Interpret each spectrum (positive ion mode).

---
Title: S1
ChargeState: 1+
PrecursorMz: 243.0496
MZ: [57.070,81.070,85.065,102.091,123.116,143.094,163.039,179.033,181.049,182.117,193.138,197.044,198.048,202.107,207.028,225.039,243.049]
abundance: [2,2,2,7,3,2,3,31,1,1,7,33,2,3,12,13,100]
ann: [null,"C6H9+",null,null,null,null,"C9H7O3+ loss of CH4O4","C9H7O4+ loss of CH2O2 + H2O","C9H9O4+ loss of CH2O3",null,null,"C9H9O5+ loss of CH2O2",null,null,"C10H7O5+ loss of 2 H2O","C10H9O6+ loss of H2O","C10H11O7+ (precursor)"]
Interpretation: Likely formula C10H10O7 ([M+H]+, ion C10H11O7+). Estimated probability 0.76. Retention 0.8 min.

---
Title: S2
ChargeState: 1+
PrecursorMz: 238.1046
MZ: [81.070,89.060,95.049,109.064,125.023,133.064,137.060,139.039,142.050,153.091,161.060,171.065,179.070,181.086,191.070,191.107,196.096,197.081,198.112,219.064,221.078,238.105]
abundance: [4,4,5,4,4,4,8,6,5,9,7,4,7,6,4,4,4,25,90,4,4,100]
ann: ["C6H9+","C4H9O2+","C6H7O+","C7H9O+","C6H5O3+","C9H9O+","C8H9O2+","C7H7O3+ loss of C3H10NNaO","C6H8NO3+ loss of C4H9NaO","C9H13O2+ loss of CH4NNaO2","C10H9O2+ loss of H8NNaO2","C8H11O4+ loss of C2H6NNa","C10H11O3+ loss of H6NNaO","C10H13O3+ loss of H4NNaO",null,null,"C10H14NO3+ loss of H3NaO","C10H13O4+ loss of H4NNa","C10H16NO3+ loss of HNaO",null,"C10H14NaO4+ loss of NH3","C10H17NNaO4+ (precursor)"]
Interpretation: Ion formula C10H17NNaO4+; adduct and structure open. Another ion of the same compound would help confirm this. Estimated probability 0.94. Retention 1.0 min.

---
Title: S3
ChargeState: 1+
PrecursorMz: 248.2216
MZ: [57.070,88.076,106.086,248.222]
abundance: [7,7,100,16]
ann: ["C4H9+","C4H10NO+","C4H12NO2+","C13H30NO3+ (precursor)"]
Interpretation: Ion formula C13H30NO3+; adduct and structure open. Likely class: Organonitrogen compounds. Estimated probability 0.99. Retention 2.4 min.

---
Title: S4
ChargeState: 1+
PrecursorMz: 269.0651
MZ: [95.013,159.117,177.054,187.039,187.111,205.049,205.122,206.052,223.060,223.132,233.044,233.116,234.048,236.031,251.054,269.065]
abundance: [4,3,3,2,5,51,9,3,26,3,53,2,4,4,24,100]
ann: ["C5H3O2+",null,"C10H9O3+ loss of C2H4O4","C11H7O3+ loss of CH6O4",null,"C11H9O4+ loss of CH2O2 + H2O",null,null,"C11H11O5+ loss of CH2O2",null,"C12H9O5+ loss of 2 H2O",null,null,null,"C12H11O6+ loss of H2O","C12H13O7+ (precursor)"]
Interpretation: Likely formula C12H12O7 ([M+H]+, ion C12H13O7+). Estimated probability 0.81. Retention 2.7 min.

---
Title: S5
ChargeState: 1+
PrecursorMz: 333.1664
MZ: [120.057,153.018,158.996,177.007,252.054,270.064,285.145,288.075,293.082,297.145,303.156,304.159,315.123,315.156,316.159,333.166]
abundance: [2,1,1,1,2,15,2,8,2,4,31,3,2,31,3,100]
ann: [null,"C7H5O4+",null,null,null,null,"C16H22NaO3+ loss of CH4O2",null,null,null,"C16H24NaO4+ loss of CH2O",null,null,"C17H24NaO4+ loss of H2O",null,"C17H26NaO5+ (precursor)"]
Interpretation: Ion formula C17H26NaO5+; adduct and structure open. Estimated probability 0.95. Retention 3.1 min.

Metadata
Organism or sample type: Alternaria
Acquired on: Q Exactive
Time: 3 weeks
Extract: ethyl acetate
Method: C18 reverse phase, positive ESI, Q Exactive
Material: fungal culture extract
Dataset: Chemical and Genetic Fungal Diversity
Keywords: LCMS, ALTERNARIA
Repository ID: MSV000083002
